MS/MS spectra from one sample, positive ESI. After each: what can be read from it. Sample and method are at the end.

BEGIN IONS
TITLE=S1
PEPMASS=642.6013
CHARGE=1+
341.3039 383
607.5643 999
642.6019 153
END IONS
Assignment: [M+NH4]+ of DG 18:0_18:0, C39H76O5 (rule-based lipid annotation). Branching and the place of the chain on the backbone are not determined. tR 8.9 min.
Peak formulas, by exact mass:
  341.3039 C21H41O3+
  607.5643 C39H75O4+ (H2O + NH3 lost)
  642.6019 C39H80NO5+ precursor

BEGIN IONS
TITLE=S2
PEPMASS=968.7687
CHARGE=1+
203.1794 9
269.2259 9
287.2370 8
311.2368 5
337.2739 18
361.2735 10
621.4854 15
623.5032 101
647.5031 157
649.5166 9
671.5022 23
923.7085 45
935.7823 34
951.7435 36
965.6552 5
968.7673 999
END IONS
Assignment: Level 3: TG 60:12 | C63H98O6 | [M+NH4]+. tR 9.9 min.
Peak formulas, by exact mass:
  203.1794 C15H23+
  269.2259 C20H29+
  287.2370 C20H31O+
  337.2739 C21H37O3+
  361.2735 C23H37O3+
  621.4854 C41H65O4+
  623.5032 C41H67O4+
  647.5031 C43H67O4+
  649.5166 C43H69O4+
  671.5022 C45H67O4+
  923.7085 C61H95O6+ (C2H7N lost)
  951.7435 C63H99O6+ (NH3 lost)
  968.7673 C63H102NO6+ precursor

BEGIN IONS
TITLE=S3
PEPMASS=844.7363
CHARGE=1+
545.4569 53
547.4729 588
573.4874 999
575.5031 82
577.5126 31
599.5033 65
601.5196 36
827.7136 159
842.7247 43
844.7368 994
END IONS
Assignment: Level 3: TG 50:4 | C53H94O6 | [M+NH4]+. tR 9.9 min.
Peak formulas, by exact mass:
  545.4569 C35H61O4+
  547.4729 C35H63O4+
  573.4874 C37H65O4+
  575.5031 C37H67O4+
  599.5033 C39H67O4+
  827.7136 C53H95O6+ (NH3 lost)
  844.7368 C53H98NO6+ precursor

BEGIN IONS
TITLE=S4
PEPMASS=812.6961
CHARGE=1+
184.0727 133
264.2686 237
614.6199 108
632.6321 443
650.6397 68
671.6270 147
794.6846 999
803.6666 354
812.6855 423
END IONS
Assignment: C48H94NO8+; most likely C48H93NO8 as [M+H]+. No structure assigned. tR 8.5 min.
Peak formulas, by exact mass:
  184.0727 C9H12O4+•
  264.2686 C18H34N+
  632.6321 C42H82NO2+ (C6H12O6 lost)
  794.6846 C48H92NO7+ (H2O lost)

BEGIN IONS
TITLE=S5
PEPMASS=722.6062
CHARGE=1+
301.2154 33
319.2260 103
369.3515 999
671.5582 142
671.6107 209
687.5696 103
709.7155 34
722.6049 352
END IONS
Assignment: Lipid CE 20:4;O2 (C47H76O4, [M+NH4]+); chains and positions are not fixed. tR 8.6 min.
Peak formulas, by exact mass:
  319.2260 C20H31O3+
  369.3515 C27H45+
  687.5696 C47H75O3+ (H2O + NH3 lost)
  722.6049 C47H80NO4+ precursor

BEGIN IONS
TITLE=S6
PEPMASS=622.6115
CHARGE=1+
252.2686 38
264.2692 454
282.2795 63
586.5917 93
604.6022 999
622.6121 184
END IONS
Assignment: Lipid: Cer 18:1;O2/22:0 (C40H79NO3, [M+H]+). Double-bond positions are not determined. tR 8.5 min.
Peak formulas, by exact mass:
  264.2692 C18H34N+
  282.2795 C18H36NO+
  586.5917 C40H76NO+ (2 H2O lost)
  604.6022 C40H78NO2+ (H2O lost)
  622.6121 C40H80NO3+ precursor

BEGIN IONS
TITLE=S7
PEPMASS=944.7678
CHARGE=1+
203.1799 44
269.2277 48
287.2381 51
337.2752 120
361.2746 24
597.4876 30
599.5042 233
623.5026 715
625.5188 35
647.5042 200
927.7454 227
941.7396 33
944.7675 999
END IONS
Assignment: Lipid: TG 58:10 (C61H98O6, [M+NH4]+). tR 10.0 min.
Peak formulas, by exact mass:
  203.1799 C15H23+
  269.2277 C20H29+
  287.2381 C20H31O+
  337.2752 C21H37O3+
  597.4876 C39H65O4+
  599.5042 C39H67O4+
  623.5026 C41H67O4+
  625.5188 C41H69O4+
  647.5042 C43H67O4+
  927.7454 C61H99O6+ (NH3 lost)
  944.7675 C61H102NO6+ precursor

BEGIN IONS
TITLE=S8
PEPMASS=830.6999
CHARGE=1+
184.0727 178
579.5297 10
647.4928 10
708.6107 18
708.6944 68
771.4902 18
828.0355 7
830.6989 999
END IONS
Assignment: Lipid: PC O-40:1 (C48H96NO7P, [M+H]+). Only the total of carbons and double bonds is known. tR 9.0 min.
Peak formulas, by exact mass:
  184.0727 C5H15NO4P+
  830.6989 C48H97NO7P+ precursor

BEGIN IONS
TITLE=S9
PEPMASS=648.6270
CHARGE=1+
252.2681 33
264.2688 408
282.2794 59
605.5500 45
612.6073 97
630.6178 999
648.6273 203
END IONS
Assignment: [M+H]+ of Cer 18:1;O2/24:1, C42H81NO3 (rule-based lipid annotation). tR 8.5 min.
Peak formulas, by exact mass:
  264.2688 C18H34N+
  282.2794 C18H36NO+
  612.6073 C42H78NO+ (2 H2O lost)
  630.6178 C42H80NO2+ (H2O lost)
  648.6273 C42H82NO3+ precursor

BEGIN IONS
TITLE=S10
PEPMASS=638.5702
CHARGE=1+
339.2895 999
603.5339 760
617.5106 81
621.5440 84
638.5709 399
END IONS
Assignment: DG 18:1_18:1, C39H72O5, [M+NH4]+; diacylglycerol by its class-specific fragments. tR 8.1 min.
Peak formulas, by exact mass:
  339.2895 C21H39O3+
  603.5339 C39H71O4+ (H2O + NH3 lost)
  621.5440 C39H73O5+ (NH3 lost)
  638.5709 C39H76NO5+ precursor

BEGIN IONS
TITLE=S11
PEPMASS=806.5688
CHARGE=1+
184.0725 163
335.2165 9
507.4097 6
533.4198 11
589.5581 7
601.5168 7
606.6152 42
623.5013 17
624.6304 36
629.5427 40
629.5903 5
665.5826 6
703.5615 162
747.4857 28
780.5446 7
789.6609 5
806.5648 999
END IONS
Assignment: Level 3: PC 38:6 | C46H80NO8P | [M+H]+. tR 8.7 min.
Peak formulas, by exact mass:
  184.0725 C5H15NO4P+
  533.4198 C33H57O5+
  601.5168 C39H69O4+
  806.5648 C46H81NO8P+ precursor

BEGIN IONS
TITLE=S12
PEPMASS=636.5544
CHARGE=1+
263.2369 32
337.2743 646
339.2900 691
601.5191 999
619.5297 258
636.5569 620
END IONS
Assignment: [M+NH4]+ of DG 18:1_18:2, C39H70O5 (rule-based lipid annotation). tR 7.7 min.
Peak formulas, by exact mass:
  337.2743 C21H37O3+
  339.2900 C21H39O3+
  601.5191 C39H69O4+ (H2O + NH3 lost)
  619.5297 C39H71O5+ (NH3 lost)
  636.5569 C39H74NO5+ precursor

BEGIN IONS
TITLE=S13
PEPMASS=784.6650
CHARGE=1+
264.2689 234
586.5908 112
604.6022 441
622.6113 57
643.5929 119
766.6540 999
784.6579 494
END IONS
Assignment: C46H90NO8+; most likely C46H89NO8 as [M+H]+. No structure assigned. Class: Sphingolipids. tR 8.0 min.
Peak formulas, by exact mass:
  264.2689 C18H34N+
  586.5908 C40H76NO+ (C6H14O7 lost)
  604.6022 C40H78NO2+ (C6H12O6 lost)
  622.6113 C40H80NO3+ (C6H10O5 lost)
  766.6540 C46H88NO7+ (H2O lost)
  784.6579 C46H90NO8+ precursor

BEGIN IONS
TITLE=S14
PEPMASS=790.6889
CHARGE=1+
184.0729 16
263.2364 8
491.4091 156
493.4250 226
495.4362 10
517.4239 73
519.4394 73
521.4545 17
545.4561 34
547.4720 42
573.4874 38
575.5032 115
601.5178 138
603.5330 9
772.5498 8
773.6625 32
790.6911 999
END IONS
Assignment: Lipid: TG 46:3 (C49H88O6, [M+NH4]+). tR 9.7 min.
Peak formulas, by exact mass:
  491.4091 C31H55O4+
  493.4250 C31H57O4+
  517.4239 C33H57O4+
  519.4394 C33H59O4+
  521.4545 C33H61O4+
  545.4561 C35H61O4+
  547.4720 C35H63O4+
  573.4874 C37H65O4+
  575.5032 C37H67O4+
  601.5178 C39H69O4+ (C10H23NO2 lost)
  603.5330 C39H71O4+ (C10H21NO2 lost)
  773.6625 C49H89O6+ (NH3 lost)
  790.6911 C49H92NO6+ precursor

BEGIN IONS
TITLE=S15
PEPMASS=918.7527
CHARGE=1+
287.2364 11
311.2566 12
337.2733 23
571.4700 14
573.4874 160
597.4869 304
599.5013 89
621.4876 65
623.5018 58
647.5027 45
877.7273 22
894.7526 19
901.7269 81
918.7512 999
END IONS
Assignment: Level 3: TG 56:9 | C59H96O6 | [M+NH4]+. tR 9.9 min.
Peak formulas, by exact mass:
  337.2733 C21H37O3+
  571.4700 C37H63O4+
  573.4874 C37H65O4+
  597.4869 C39H65O4+
  599.5013 C39H67O4+
  621.4876 C41H65O4+
  623.5018 C41H67O4+
  647.5027 C43H67O4+
  877.7273 C57H97O6+ (C2H3N lost)
  901.7269 C59H97O6+ (NH3 lost)
  918.7512 C59H100NO6+ precursor

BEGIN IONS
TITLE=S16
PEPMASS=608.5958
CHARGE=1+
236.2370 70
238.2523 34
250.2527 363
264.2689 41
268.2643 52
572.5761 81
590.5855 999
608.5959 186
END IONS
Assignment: C39H78NO3+; most likely C39H77NO3 as [M+H]+. No structure assigned. Class: Sphingolipids. tR 8.3 min.
Peak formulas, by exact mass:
  236.2370 C16H30N+
  250.2527 C17H32N+
  264.2689 C18H34N+
  268.2643 C17H34NO+
  572.5761 C39H74NO+ (2 H2O lost)
  590.5855 C39H76NO2+ (H2O lost)
  608.5959 C39H78NO3+ precursor

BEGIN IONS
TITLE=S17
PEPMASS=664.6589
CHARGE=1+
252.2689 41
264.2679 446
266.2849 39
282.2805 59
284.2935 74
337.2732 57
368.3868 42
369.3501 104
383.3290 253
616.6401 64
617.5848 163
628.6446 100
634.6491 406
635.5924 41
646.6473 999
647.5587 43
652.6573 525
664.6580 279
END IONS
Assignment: Cer 18:1;O2/25:0, C43H85NO3, [M+H]+; ceramide by its class-specific fragments. Double-bond positions are not determined. tR 9.2 min.
Peak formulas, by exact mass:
  252.2689 C17H34N+
  264.2679 C18H34N+
  282.2805 C18H36NO+
  284.2935 C18H38NO+
  337.2732 C21H37O3+
  368.3868 C24H50NO+
  616.6401 C42H82NO+ (CH4O2 lost)
  634.6491 C42H84NO2+ (CH2O lost)
  646.6473 C43H84NO2+ (H2O lost)
  664.6580 C43H86NO3+ precursor

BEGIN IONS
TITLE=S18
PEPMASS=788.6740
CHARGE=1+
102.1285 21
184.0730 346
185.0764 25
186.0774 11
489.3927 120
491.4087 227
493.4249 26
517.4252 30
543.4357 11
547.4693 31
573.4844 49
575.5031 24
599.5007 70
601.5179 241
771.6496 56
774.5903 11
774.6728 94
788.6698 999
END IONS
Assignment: Level 3: TG 46:4 | C49H86O6 | [M+NH4]+. Sum composition; the individual chains are not resolved. tR 9.5 min.
Peak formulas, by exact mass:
  102.1285 C6H16N+
  489.3927 C31H53O4+
  491.4087 C31H55O4+
  493.4249 C31H57O4+
  517.4252 C33H57O4+
  547.4693 C35H63O4+
  575.5031 C37H67O4+
  599.5007 C39H67O4+ (C10H23NO2 lost)
  601.5179 C39H69O4+ (C10H21NO2 lost)
  771.6496 C49H87O6+ (NH3 lost)
  788.6698 C49H90NO6+ precursor

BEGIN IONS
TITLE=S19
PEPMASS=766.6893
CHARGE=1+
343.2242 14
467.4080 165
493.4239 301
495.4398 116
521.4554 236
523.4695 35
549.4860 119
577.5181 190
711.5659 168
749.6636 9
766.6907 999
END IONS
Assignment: [M+NH4]+ of TG 44:1, C47H88O6 (rule-based lipid annotation). tR 9.8 min.
Peak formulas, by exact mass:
  467.4080 C29H55O4+
  493.4239 C31H57O4+
  495.4398 C31H59O4+
  521.4554 C33H61O4+
  523.4695 C33H63O4+
  549.4860 C35H65O4+
  577.5181 C37H69O4+ (C10H23NO2 lost)
  766.6907 C47H92NO6+ precursor

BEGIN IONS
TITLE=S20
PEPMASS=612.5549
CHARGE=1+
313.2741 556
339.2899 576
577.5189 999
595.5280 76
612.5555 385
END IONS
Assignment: [M+NH4]+ of DG 16:0_18:1, C37H70O5 (rule-based lipid annotation). tR 8.0 min.
Peak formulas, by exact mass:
  313.2741 C19H37O3+
  339.2899 C21H39O3+
  577.5189 C37H69O4+ (H2O + NH3 lost)
  595.5280 C37H71O5+ (NH3 lost)
  612.5555 C37H74NO5+ precursor

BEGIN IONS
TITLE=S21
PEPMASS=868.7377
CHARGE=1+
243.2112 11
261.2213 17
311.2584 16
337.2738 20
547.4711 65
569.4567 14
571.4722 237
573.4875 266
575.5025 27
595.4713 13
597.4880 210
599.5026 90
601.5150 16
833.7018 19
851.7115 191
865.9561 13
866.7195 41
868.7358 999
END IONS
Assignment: [M+NH4]+ of TG 52:6, C55H94O6 (rule-based lipid annotation). Sum composition; the individual chains are not resolved. tR 9.9 min.
Peak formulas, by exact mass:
  243.2112 C18H27+
  261.2213 C18H29O+
  311.2584 C19H35O3+
  337.2738 C21H37O3+
  547.4711 C35H63O4+
  569.4567 C37H61O4+
  571.4722 C37H63O4+
  573.4875 C37H65O4+
  575.5025 C37H67O4+
  595.4713 C39H63O4+
  597.4880 C39H65O4+
  599.5026 C39H67O4+
  833.7018 C55H93O5+ (H2O + NH3 lost)
  851.7115 C55H95O6+ (NH3 lost)
  868.7358 C55H98NO6+ precursor

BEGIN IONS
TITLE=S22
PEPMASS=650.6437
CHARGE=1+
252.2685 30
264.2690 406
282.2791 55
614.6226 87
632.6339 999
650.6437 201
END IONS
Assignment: [M+H]+ of Cer 18:1;O2/24:0, C42H83NO3 (rule-based lipid annotation). tR 8.9 min.
Peak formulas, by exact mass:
  264.2690 C18H34N+
  282.2791 C18H36NO+
  614.6226 C42H80NO+ (2 H2O lost)
  632.6339 C42H82NO2+ (H2O lost)
  650.6437 C42H84NO3+ precursor

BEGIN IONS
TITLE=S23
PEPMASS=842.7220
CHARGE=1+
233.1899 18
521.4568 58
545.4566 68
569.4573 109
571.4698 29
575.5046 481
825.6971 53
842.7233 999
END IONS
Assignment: [M+NH4]+ of TG 50:5, C53H92O6 (rule-based lipid annotation). tR 9.9 min.
Peak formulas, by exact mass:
  521.4568 C33H61O4+
  545.4566 C35H61O4+
  569.4573 C37H61O4+
  571.4698 C37H63O4+
  575.5046 C37H67O4+
  825.6971 C53H93O6+ (NH3 lost)
  842.7233 C53H96NO6+ precursor

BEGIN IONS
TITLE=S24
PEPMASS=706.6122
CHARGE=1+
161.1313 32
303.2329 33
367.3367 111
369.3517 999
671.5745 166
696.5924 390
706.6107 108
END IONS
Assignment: Lipid CE 20:4;O (C47H76O3, [M+NH4]+); chains and positions are not fixed. tR 9.3 min.
Peak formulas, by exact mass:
  367.3367 C27H43+
  369.3517 C27H45+
  671.5745 C47H75O2+ (H2O + NH3 lost)
  706.6107 C47H80NO3+ precursor

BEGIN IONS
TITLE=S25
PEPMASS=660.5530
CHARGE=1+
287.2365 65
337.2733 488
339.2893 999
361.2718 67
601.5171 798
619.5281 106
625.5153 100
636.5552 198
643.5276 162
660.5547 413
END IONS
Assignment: DG 38:5, C41H70O5, [M+NH4]+; diacylglycerol by its class-specific fragments. tR 7.7 min.
Peak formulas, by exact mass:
  287.2365 C20H31O+
  337.2733 C21H37O3+
  339.2893 C21H39O3+
  361.2718 C23H37O3+
  601.5171 C39H69O4+ (C2H5NO lost)
  619.5281 C39H71O5+ (C2H3N lost)
  643.5276 C41H71O5+ (NH3 lost)
  660.5547 C41H74NO5+ precursor

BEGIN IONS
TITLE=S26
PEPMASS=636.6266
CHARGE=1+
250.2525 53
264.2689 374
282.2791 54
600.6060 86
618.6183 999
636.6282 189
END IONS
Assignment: Head-group and chain ions give ceramide: Cer 18:1;O2/23:0, C41H81NO3, [M+H]+. tR 8.7 min.
Peak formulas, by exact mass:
  250.2525 C17H32N+
  264.2689 C18H34N+
  282.2791 C18H36NO+
  600.6060 C41H78NO+ (2 H2O lost)
  618.6183 C41H80NO2+ (H2O lost)
  636.6282 C41H82NO3+ precursor

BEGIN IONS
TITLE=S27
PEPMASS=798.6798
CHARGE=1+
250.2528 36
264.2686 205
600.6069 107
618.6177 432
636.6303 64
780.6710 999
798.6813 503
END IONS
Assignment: C47H92NO8+; most likely C47H91NO8 as [M+H]+. No structure assigned. Class: Sphingolipids. tR 8.2 min.
Peak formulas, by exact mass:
  264.2686 C18H34N+
  600.6069 C41H78NO+ (C6H14O7 lost)
  618.6177 C41H80NO2+ (C6H12O6 lost)
  636.6303 C41H82NO3+ (C6H10O5 lost)
  780.6710 C47H90NO7+ (H2O lost)
  798.6813 C47H92NO8+ precursor

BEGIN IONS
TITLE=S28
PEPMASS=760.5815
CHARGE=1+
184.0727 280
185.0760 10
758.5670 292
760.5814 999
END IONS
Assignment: Lipid: PC 34:1 (C42H82NO8P, [M+H]+). tR 9.7 min.
Peak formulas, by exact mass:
  184.0727 C5H15NO4P+
  760.5814 C42H83NO8P+ precursor

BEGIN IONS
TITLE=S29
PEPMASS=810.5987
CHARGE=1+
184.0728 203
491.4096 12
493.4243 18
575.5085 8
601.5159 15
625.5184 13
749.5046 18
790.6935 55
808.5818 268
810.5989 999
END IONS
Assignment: Fragments are those of a phosphatidylcholine. Mass fits PC 38:4, C46H84NO8P, as [M+H]+. tR 9.7 min.
Peak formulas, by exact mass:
  184.0728 C5H15NO4P+
  491.4096 C31H55O4+
  493.4243 C31H57O4+
  601.5159 C39H69O4+
  810.5989 C46H85NO8P+ precursor

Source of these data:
Sample origin: Mus musculus
Preparation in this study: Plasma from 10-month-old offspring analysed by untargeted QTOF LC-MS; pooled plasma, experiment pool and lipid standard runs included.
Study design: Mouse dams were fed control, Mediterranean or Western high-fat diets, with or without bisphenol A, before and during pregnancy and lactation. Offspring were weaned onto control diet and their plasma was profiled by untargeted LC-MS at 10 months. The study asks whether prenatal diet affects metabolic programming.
Material: plasma
Treatment: maternal control diet, no BPA
Time: 10 months
Title: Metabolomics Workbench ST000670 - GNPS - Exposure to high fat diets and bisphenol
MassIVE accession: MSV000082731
